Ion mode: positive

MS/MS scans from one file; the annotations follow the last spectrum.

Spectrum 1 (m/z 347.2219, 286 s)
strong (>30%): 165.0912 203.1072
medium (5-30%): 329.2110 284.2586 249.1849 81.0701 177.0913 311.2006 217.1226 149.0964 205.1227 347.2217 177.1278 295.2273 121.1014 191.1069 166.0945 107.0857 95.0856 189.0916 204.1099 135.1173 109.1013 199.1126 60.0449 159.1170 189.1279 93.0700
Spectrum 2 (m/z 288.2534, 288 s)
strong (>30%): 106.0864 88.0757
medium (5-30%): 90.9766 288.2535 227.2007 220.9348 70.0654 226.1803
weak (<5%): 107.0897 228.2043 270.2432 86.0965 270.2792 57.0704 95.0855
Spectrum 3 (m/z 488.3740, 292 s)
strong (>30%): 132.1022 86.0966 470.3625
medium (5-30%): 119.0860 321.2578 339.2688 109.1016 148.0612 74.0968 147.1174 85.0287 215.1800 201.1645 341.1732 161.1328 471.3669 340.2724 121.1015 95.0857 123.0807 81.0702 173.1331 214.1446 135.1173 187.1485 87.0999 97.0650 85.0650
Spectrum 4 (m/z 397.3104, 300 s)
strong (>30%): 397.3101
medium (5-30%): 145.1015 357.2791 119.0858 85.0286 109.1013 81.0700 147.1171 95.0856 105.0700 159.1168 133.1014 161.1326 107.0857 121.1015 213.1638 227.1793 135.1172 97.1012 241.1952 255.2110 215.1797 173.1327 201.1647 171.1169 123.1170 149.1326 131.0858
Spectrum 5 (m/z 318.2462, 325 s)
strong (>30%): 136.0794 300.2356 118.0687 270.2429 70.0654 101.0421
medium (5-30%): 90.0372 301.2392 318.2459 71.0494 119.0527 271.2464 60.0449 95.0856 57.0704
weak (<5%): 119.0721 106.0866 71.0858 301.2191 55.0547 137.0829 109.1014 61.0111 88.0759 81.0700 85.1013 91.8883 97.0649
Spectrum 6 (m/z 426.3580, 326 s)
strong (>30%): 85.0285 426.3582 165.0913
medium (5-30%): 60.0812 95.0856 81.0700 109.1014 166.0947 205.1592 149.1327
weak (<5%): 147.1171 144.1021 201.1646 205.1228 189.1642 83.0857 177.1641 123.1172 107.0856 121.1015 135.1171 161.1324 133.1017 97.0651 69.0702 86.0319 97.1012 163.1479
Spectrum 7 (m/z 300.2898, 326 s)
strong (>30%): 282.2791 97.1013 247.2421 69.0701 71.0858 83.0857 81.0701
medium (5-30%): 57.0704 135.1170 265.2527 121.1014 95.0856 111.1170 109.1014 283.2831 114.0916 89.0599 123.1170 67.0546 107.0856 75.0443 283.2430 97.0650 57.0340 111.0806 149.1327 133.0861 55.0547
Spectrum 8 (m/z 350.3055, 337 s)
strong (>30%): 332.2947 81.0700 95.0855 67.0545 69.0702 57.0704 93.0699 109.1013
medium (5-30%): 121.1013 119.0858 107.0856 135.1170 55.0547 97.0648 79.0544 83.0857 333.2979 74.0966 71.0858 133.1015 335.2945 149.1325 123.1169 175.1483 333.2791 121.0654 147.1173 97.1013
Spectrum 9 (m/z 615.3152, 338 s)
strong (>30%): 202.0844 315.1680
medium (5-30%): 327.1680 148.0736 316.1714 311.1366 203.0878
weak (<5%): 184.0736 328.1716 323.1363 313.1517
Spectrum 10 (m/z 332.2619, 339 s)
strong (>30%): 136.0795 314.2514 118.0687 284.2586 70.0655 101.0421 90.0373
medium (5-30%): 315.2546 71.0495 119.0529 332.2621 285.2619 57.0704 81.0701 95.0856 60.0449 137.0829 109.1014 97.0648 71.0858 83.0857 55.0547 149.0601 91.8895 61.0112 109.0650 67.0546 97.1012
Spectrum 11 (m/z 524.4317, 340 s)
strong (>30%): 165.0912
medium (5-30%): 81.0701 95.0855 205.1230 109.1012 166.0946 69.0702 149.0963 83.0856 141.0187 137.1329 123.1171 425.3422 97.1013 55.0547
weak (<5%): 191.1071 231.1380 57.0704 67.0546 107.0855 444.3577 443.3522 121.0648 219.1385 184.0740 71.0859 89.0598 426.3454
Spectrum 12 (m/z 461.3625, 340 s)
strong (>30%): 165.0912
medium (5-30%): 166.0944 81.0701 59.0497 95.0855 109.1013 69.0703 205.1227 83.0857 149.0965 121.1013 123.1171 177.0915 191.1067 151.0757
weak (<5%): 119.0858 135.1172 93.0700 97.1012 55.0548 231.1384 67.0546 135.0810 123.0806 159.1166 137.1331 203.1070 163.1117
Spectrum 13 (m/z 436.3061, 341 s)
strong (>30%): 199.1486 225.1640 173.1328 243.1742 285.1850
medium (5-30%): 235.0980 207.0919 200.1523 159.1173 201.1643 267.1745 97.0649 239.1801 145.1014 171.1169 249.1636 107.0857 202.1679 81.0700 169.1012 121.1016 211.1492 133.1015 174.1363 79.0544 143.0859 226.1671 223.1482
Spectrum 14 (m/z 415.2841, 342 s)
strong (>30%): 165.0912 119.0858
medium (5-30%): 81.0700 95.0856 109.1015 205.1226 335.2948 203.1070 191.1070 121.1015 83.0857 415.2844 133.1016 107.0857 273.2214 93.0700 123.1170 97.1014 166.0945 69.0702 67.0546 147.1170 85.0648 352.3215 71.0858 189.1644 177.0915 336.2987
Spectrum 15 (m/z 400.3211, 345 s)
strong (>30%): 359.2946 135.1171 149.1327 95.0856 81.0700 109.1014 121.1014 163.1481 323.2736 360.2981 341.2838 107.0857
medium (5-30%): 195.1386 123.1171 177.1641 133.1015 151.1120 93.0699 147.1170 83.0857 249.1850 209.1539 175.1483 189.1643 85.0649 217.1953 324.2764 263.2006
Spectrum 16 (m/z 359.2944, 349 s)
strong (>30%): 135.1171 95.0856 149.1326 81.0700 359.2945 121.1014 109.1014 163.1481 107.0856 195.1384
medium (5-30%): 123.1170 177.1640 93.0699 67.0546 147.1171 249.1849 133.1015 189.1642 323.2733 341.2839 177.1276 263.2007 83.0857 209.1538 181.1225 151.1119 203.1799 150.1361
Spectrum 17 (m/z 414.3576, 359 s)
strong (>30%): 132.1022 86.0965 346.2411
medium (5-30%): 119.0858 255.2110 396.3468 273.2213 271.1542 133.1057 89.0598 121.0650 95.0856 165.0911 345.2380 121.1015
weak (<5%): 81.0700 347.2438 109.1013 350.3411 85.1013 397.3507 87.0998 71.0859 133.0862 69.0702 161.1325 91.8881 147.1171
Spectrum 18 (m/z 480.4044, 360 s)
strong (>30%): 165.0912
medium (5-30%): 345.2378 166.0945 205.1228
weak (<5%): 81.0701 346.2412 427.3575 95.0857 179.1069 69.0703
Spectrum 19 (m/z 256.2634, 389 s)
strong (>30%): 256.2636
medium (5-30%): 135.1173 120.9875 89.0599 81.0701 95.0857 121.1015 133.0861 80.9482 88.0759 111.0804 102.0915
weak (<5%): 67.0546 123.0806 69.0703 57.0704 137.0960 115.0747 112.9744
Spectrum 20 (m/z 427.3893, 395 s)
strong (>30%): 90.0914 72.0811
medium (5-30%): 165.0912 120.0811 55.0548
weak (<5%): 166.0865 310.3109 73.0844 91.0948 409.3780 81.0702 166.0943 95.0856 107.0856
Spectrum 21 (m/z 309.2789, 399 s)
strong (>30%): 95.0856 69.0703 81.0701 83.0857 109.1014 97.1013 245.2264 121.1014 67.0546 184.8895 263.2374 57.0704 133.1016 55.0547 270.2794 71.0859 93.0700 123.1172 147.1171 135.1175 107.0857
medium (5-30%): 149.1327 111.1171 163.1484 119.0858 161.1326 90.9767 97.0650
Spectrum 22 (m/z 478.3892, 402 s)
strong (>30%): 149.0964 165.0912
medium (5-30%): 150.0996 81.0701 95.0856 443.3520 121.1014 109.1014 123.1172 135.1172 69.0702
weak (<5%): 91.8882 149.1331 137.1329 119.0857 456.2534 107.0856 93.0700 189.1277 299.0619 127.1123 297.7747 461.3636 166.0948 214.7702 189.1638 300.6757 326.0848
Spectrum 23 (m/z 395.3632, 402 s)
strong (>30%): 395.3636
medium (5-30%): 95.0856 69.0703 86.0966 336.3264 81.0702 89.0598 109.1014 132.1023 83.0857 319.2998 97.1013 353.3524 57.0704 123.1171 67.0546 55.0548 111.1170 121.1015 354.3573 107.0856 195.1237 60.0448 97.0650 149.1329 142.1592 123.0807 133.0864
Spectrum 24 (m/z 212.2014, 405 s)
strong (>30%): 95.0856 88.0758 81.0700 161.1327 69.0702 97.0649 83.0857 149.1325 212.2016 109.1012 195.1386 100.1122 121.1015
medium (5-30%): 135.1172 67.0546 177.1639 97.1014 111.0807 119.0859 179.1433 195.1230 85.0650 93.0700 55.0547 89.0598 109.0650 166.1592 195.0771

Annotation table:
1 (347.2219): Likely formula C21H30O4 ([M+H]+, ion C21H31O4+).
Structure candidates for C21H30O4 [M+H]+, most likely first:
- Cc1c(C)c2c(c(C)c1O)C=CC(C)(CCCC(C)CCC(=O)O)O2 (in silico): 13%
- not listed: 87%
Peak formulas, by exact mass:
- 347.2217 C21H31O4+ precursor
- 329.2110 C21H29O3+ (loss of H2O)
- 311.2006 C21H27O2+ (loss of 2 H2O)
- 249.1849 C16H25O2+ (loss of C5H6O2)
- 217.1226 C14H17O2+
- 205.1227 C13H17O2+
- 203.1072 C13H15O2+
- 199.1126 C14H15O+
- 191.1069 C12H15O2+
- 189.1279 C13H17O+
- 189.0916 C12H13O2+
- 177.1278 C12H17O+
- 177.0913 C11H13O2+
- 165.0912 C10H13O2+
- 159.1170 C12H15+
- 149.0964 C10H13O+
- 135.1173 C10H15+
- 121.1014 C9H13+
- 109.1013 C8H13+
- 107.0857 C8H11+
- 95.0856 C7H11+
- 93.0700 C7H9+
- 81.0701 C6H9+
2 (288.2534): Putatively Lauryl diethanolamide (C16H33NO3, [M+H]+): CCCCCCCCCCCC(=O)N(CCO)CCO Chain, branch and double-bond positions are not determined.
Peak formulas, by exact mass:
- 288.2535 C16H34NO3+ precursor
- 270.2432 C16H32NO2+ (loss of H2O)
- 227.2007 C14H27O2+ (loss of C2H7NO)
- 106.0864 C4H12NO2+
- 95.0855 C7H11+
- 88.0757 C4H10NO+
- 70.0654 C4H8N+
- 57.0704 C4H9+
3 (488.3740): The ion is C30H50NO4+. Class: Steroids and steroid derivatives.
Peak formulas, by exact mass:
- 470.3625 C30H48NO3+ (loss of H2O)
- 339.2688 C24H35O+
- 215.1800 C16H23+
- 214.1446 C11H20NO3+
- 201.1645 C15H21+
- 187.1485 C14H19+
- 173.1331 C13H17+
- 161.1328 C12H17+
- 148.0612 C5H10NO4+
- 147.1174 C11H15+
- 135.1173 C10H15+
- 132.1022 C6H14NO2+
- 123.0807 C8H11O+
- 121.1015 C9H13+
- 119.0860 C9H11+
- 109.1016 C8H13+
- 97.0650 C6H9O+
- 95.0857 C7H11+
- 86.0966 C5H12N+
- 85.0650 C5H9O+
- 85.0287 C4H5O2+
- 81.0702 C6H9+
- 74.0968 C4H12N+
4 (397.3104): The ion is C27H41O2+. Class: Steroids and steroid derivatives.
Peak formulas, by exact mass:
- 397.3101 C27H41O2+ precursor
- 357.2791 C24H37O2+ (loss of C3H4)
- 255.2110 C19H27+
- 241.1952 C18H25+
- 227.1793 C17H23+
- 215.1797 C16H23+
- 213.1638 C16H21+
- 201.1647 C15H21+
- 173.1327 C13H17+
- 171.1169 C13H15+
- 161.1326 C12H17+
- 159.1168 C12H15+
- 149.1326 C11H17+
- 147.1171 C11H15+
- 145.1015 C11H13+
- 135.1172 C10H15+
- 133.1014 C10H13+
- 131.0858 C10H11+
- 123.1170 C9H15+
- 121.1015 C9H13+
- 119.0858 C9H11+
- 109.1013 C8H13+
- 107.0857 C8H11+
- 105.0700 C8H9+
- 97.1012 C7H13+
- 95.0856 C7H11+
- 85.0286 C4H5O2+
- 81.0700 C6H9+
5 (318.2462): Likely formula C17H35NO2S ([M+H]+, ion C17H36NO2S+).
Structure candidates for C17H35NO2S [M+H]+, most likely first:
- N-(1-hydroxy-4-methylsulfanylbutan-2-yl)dodecanamide, CCCCCCCCCCCC(=O)NC(CO)CCSC: 23%
- not listed: 77%
Peak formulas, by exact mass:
- 318.2459 C17H36NO2S+ precursor
- 300.2356 C17H34NOS+ (loss of H2O)
- 270.2429 C16H32NO2+ (loss of CH4S)
- 136.0794 C5H14NOS+
- 119.0527 C5H11OS+
- 118.0687 C5H12NS+
- 106.0866 C4H12NO2+
- 101.0421 C5H9S+
- 95.0856 C7H11+
- 90.0372 C3H8NS+
- 71.0858 C5H11+
- 71.0494 C4H7O+
- 70.0654 C4H8N+
- 60.0449 C2H6NO+
- 57.0704 C4H9+
6 (426.3580): Lipid: CAR 18:1 (C25H47NO4, [M+H]+).
Peak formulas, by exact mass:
- 426.3582 C25H48NO4+ precursor
- 205.1592 C14H21O+
- 205.1228 C13H17O2+
- 201.1646 C15H21+
- 189.1642 C14H21+
- 177.1641 C13H21+
- 165.0913 C10H13O2+
- 149.1327 C11H17+
- 147.1171 C11H15+
- 144.1021 C7H14NO2+
- 123.1172 C9H15+
- 121.1015 C9H13+
- 109.1014 C8H13+
- 107.0856 C8H11+
- 95.0856 C7H11+
- 85.0285 C4H5O2+
- 83.0857 C6H11+
- 81.0700 C6H9+
- 60.0812 C3H10N+
7 (300.2898): The ion is C18H38NO2+.
Peak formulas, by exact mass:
- 282.2791 C18H36NO+ (loss of H2O)
- 265.2527 C18H33O+ (loss of H2O + NH3)
- 247.2421 C18H31+ (loss of 2 H2O + NH3)
- 149.1327 C11H17+
- 135.1170 C10H15+
- 123.1170 C9H15+
- 121.1014 C9H13+
- 114.0916 C6H12NO+
- 111.1170 C8H15+
- 111.0806 C7H11O+
- 109.1014 C8H13+
- 107.0856 C8H11+
- 97.1013 C7H13+
- 97.0650 C6H9O+
- 95.0856 C7H11+
- 83.0857 C6H11+
- 81.0701 C6H9+
- 75.0443 C3H7O2+
- 71.0858 C5H11+
- 69.0701 C5H9+
- 67.0546 C5H7+
- 57.0704 C4H9+
- 57.0340 C3H5O+
- 55.0547 C4H7+
8 (350.3055): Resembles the [M+H-H2O]+ spectrum of FA 16:1 (m/z 237.2213); the precursor differs by +C6H11NO. Ion formula C22H40NO2+. The formula is firmer than the structure.
Peak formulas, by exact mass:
- 332.2947 C22H38NO+ (loss of H2O)
- 149.1325 C11H17+
- 135.1170 C10H15+
- 133.1015 C10H13+
- 123.1169 C9H15+
- 121.1013 C9H13+
- 119.0858 C9H11+
- 109.1013 C8H13+
- 107.0856 C8H11+
- 97.1013 C7H13+
- 97.0648 C6H9O+
- 95.0855 C7H11+
- 93.0699 C7H9+
- 83.0857 C6H11+
- 81.0700 C6H9+
- 79.0544 C6H7+
- 71.0858 C5H11+
- 69.0702 C5H9+
- 67.0545 C5H7+
- 57.0704 C4H9+
- 55.0547 C4H7+
9 (615.3152): Likely formula C33H44N4O6 ([M+Na]+, ion C33H44N4NaO6+).
Structure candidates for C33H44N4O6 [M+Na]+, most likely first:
- C=CC1=C(C)C(Cc2[nH]c(CC3=C(CCC(=O)O)C(C)C(=CC4NC(=O)C(C)C4CC)N3)c(CCC(=O)O)c2C)NC1=O: 14%
- not listed: 86%
Peak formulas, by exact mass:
- 327.1680 C17H24N2NaO3+
- 315.1680 C16H24N2NaO3+
- 311.1366 C16H20N2NaO3+
- 202.0844 C10H13NNaO2+
- 184.0736 C10H11NNaO+
- 148.0736 C7H11NNaO+
10 (332.2619): Likely formula C18H37NO2S ([M+H]+, ion C18H38NO2S+).
Peak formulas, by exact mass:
- 332.2621 C18H38NO2S+ precursor
- 314.2514 C18H36NOS+ (loss of H2O)
- 284.2586 C17H34NO2+ (loss of CH4S)
- 136.0795 C5H14NOS+
- 119.0529 C5H11OS+
- 118.0687 C5H12NS+
- 109.1014 C8H13+
- 109.0650 C7H9O+
- 101.0421 C5H9S+
- 97.1012 C7H13+
- 97.0648 C6H9O+
- 95.0856 C7H11+
- 90.0373 C3H8NS+
- 83.0857 C6H11+
- 81.0701 C6H9+
- 71.0858 C5H11+
- 71.0495 C4H7O+
- 70.0655 C4H8N+
- 67.0546 C5H7+
- 61.0112 C2H5S+
- 60.0449 C2H6NO+
- 57.0704 C4H9+
- 55.0547 C4H7+
11 (524.4317): Tentative composition C31H58NO5+.
Peak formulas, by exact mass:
- 425.3422 C29H45O2+ (loss of C2H13NO3)
- 231.1380 C15H19O2+
- 205.1230 C13H17O2+
- 191.1071 C12H15O2+
- 165.0912 C10H13O2+
- 149.0963 C10H13O+
- 141.0187 C6H5O4+
- 137.1329 C10H17+
- 123.1171 C9H15+
- 109.1012 C8H13+
- 97.1013 C7H13+
- 95.0855 C7H11+
- 83.0856 C6H11+
- 81.0701 C6H9+
- 69.0702 C5H9+
- 67.0546 C5H7+
- 57.0704 C4H9+
- 55.0547 C4H7+
12 (461.3625): The ion is C29H49O4+.
Peak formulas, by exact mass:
- 205.1227 C13H17O2+
- 191.1067 C12H15O2+
- 177.0915 C11H13O2+
- 165.0912 C10H13O2+
- 151.0757 C9H11O2+
- 149.0965 C10H13O+
- 123.1171 C9H15+
- 121.1013 C9H13+
- 119.0858 C9H11+
- 109.1013 C8H13+
- 95.0855 C7H11+
- 83.0857 C6H11+
- 81.0701 C6H9+
- 69.0703 C5H9+
- 59.0497 C3H7O+
13 (436.3061): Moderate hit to Simvastatin, CC(C)(CC)C(=O)OC1CC(C)C=C2C=CC(C)C(CCC3CC(O)CC(=O)O3)C21; C25H38O5 as [M+NH4]+. The formula is firmer than the structure.
Peak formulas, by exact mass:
- 243.1742 C17H23O+
- 239.1801 C18H23+
- 225.1640 C17H21+
- 223.1482 C17H19+
- 211.1492 C16H19+
- 201.1643 C15H21+
- 199.1486 C15H19+
- 173.1328 C13H17+
- 171.1169 C13H15+
- 169.1012 C13H13+
- 159.1173 C12H15+
- 145.1014 C11H13+
- 143.0859 C11H11+
- 133.1015 C10H13+
- 121.1016 C9H13+
- 107.0857 C8H11+
- 97.0649 C6H9O+
- 81.0700 C6H9+
- 79.0544 C6H7+
14 (415.2841): The ion is C26H39O4+.
Peak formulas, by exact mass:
- 415.2844 C26H39O4+ precursor
- 273.2214 C19H29O+
- 205.1226 C13H17O2+
- 203.1070 C13H15O2+
- 191.1070 C12H15O2+
- 189.1644 C14H21+
- 177.0915 C11H13O2+
- 165.0912 C10H13O2+
- 147.1170 C11H15+
- 133.1016 C10H13+
- 123.1170 C9H15+
- 121.1015 C9H13+
- 119.0858 C9H11+
- 109.1015 C8H13+
- 107.0857 C8H11+
- 97.1014 C7H13+
- 95.0856 C7H11+
- 93.0700 C7H9+
- 85.0648 C5H9O+
- 83.0857 C6H11+
- 81.0700 C6H9+
- 71.0858 C5H11+
- 69.0702 C5H9+
- 67.0546 C5H7+
15 (400.3211): The ion is C26H42NO2+.
Peak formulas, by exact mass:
- 359.2946 C24H39O2+ (loss of C2H3N)
- 341.2838 C24H37O+ (loss of C2H5NO)
- 323.2736 C24H35+ (loss of C2H7NO2)
- 263.2006 C17H27O2+
- 249.1850 C16H25O2+
- 217.1953 C16H25+
- 209.1539 C13H21O2+
- 195.1386 C12H19O2+
- 189.1643 C14H21+
- 177.1641 C13H21+
- 175.1483 C13H19+
- 163.1481 C12H19+
- 151.1120 C10H15O+
- 149.1327 C11H17+
- 147.1170 C11H15+
- 135.1171 C10H15+
- 133.1015 C10H13+
- 123.1171 C9H15+
- 121.1014 C9H13+
- 109.1014 C8H13+
- 107.0857 C8H11+
- 95.0856 C7H11+
- 93.0699 C7H9+
- 85.0649 C5H9O+
- 83.0857 C6H11+
- 81.0700 C6H9+
16 (359.2944): The ion is C24H39O2+. Class: Steroids and steroid derivatives.
Peak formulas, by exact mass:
- 359.2945 C24H39O2+ precursor
- 341.2839 C24H37O+ (loss of H2O)
- 323.2733 C24H35+ (loss of 2 H2O)
- 263.2007 C17H27O2+ (loss of C7H12)
- 249.1849 C16H25O2+
- 209.1538 C13H21O2+
- 203.1799 C15H23+
- 195.1384 C12H19O2+
- 189.1642 C14H21+
- 181.1225 C11H17O2+
- 177.1640 C13H21+
- 177.1276 C12H17O+
- 163.1481 C12H19+
- 151.1119 C10H15O+
- 149.1326 C11H17+
- 147.1171 C11H15+
- 135.1171 C10H15+
- 133.1015 C10H13+
- 123.1170 C9H15+
- 121.1014 C9H13+
- 109.1014 C8H13+
- 107.0856 C8H11+
- 95.0856 C7H11+
- 93.0699 C7H9+
- 83.0857 C6H11+
- 81.0700 C6H9+
- 67.0546 C5H7+
17 (414.3576): The ion is C24H48NO4+.
Peak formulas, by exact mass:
- 396.3468 C24H46NO3+ (loss of H2O)
- 350.3411 C23H44NO+ (loss of CH2O2 + H2O)
- 165.0911 C10H13O2+
- 132.1022 C6H14NO2+
- 121.1015 C9H13+
- 121.0650 C8H9O+
- 119.0858 C9H11+
- 109.1013 C8H13+
- 95.0856 C7H11+
- 86.0965 C5H12N+
- 85.1013 C6H13+
- 81.0700 C6H9+
18 (480.4044): Likely formula C29H50O4 ([M+NH4]+, ion C29H54NO4+).
Structure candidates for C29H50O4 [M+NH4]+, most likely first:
- Cc1c(C)c2c(c(C)c1O)CCC(C)(CCCC(C)CCCC(C)(O)CCCC(C)(C)O)O2: 30%
- Cc1c(C)c2c(c(C)c1O)CCC(C)(CCCC(C)CC(O)CC(C)CCCC(C)(C)O)O2: 5%
- not listed: 65%
Peak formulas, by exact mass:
- 205.1228 C13H17O2+
- 165.0912 C10H13O2+
19 (256.2634): The ion is C16H34NO+.
Structure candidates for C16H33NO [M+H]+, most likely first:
- Palmitamide, CCCCCCCCCCCCCCCC(N)=O: 26%
- not listed: 74%
Peak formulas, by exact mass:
- 256.2636 C16H34NO+ precursor
- 135.1173 C10H15+
- 121.1015 C9H13+
- 111.0804 C7H11O+
- 102.0915 C5H12NO+
- 95.0857 C7H11+
- 88.0759 C4H10NO+
- 81.0701 C6H9+
- 69.0703 C5H9+
- 67.0546 C5H7+
- 57.0704 C4H9+
20 (427.3893): Tentative composition C25H51N2O3+.
Peak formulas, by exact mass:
- 166.0865 C9H12NO2+
- 165.0912 C10H13O2+
- 120.0811 C8H10N+
- 90.0914 C4H12NO+
- 72.0811 C4H10N+
- 55.0548 C4H7+
21 (309.2789): The ion is C20H37O2+. Class: Fatty Acyls.
Peak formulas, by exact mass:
- 263.2374 C18H31O+ (loss of C2H6O)
- 245.2264 C18H29+ (loss of C2H8O2)
- 163.1484 C12H19+
- 161.1326 C12H17+
- 149.1327 C11H17+
- 147.1171 C11H15+
- 135.1175 C10H15+
- 133.1016 C10H13+
- 123.1172 C9H15+
- 121.1014 C9H13+
- 119.0858 C9H11+
- 111.1171 C8H15+
- 109.1014 C8H13+
- 107.0857 C8H11+
- 97.1013 C7H13+
- 97.0650 C6H9O+
- 95.0856 C7H11+
- 93.0700 C7H9+
- 83.0857 C6H11+
- 81.0701 C6H9+
- 71.0859 C5H11+
- 69.0703 C5H9+
- 67.0546 C5H7+
- 57.0704 C4H9+
- 55.0547 C4H7+
22 (478.3892): The ion is C29H52NO4+.
Peak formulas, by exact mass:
- 443.3520 C29H47O3+ (loss of H2O + NH3)
- 165.0912 C10H13O2+
- 149.1331 C11H17+
- 149.0964 C10H13O+
- 137.1329 C10H17+
- 135.1172 C10H15+
- 123.1172 C9H15+
- 121.1014 C9H13+
- 119.0857 C9H11+
- 109.1014 C8H13+
- 95.0856 C7H11+
- 81.0701 C6H9+
- 69.0702 C5H9+
23 (395.3632): The ion is C24H47N2O2+.
Peak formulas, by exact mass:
- 395.3636 C24H47N2O2+ precursor
- 353.3524 C22H45N2O+ (loss of C2H2O)
- 336.3264 C22H42NO+ (loss of C2H5NO)
- 319.2998 C22H39O+ (loss of C2H8N2O)
- 149.1329 C11H17+
- 142.1592 C9H20N+
- 132.1023 C6H14NO2+
- 123.1171 C9H15+
- 123.0807 C8H11O+
- 121.1015 C9H13+
- 111.1170 C8H15+
- 109.1014 C8H13+
- 107.0856 C8H11+
- 97.1013 C7H13+
- 97.0650 C6H9O+
- 95.0856 C7H11+
- 86.0966 C5H12N+
- 83.0857 C6H11+
- 81.0702 C6H9+
- 69.0703 C5H9+
- 67.0546 C5H7+
- 60.0448 C2H6NO+
- 57.0704 C4H9+
- 55.0548 C4H7+
24 (212.2014): The ion is C13H26NO+.
Peak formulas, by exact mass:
- 212.2016 C13H26NO+ precursor
- 177.1639 C13H21+ (loss of H2O + NH3)
- 166.1592 C11H20N+ (loss of C2H6O)
- 149.1325 C11H17+ (loss of C2H9NO)
- 135.1172 C10H15+ (loss of C3H11NO)
- 111.0807 C7H11O+
- 109.1012 C8H13+
- 109.0650 C7H9O+
- 100.1122 C6H14N+
- 97.1014 C7H13+
- 97.0649 C6H9O+
- 95.0856 C7H11+
- 93.0700 C7H9+
- 88.0758 C4H10NO+
- 85.0650 C5H9O+
- 83.0857 C6H11+
- 81.0700 C6H9+
- 69.0702 C5H9+
- 67.0546 C5H7+
- 55.0547 C4H7+
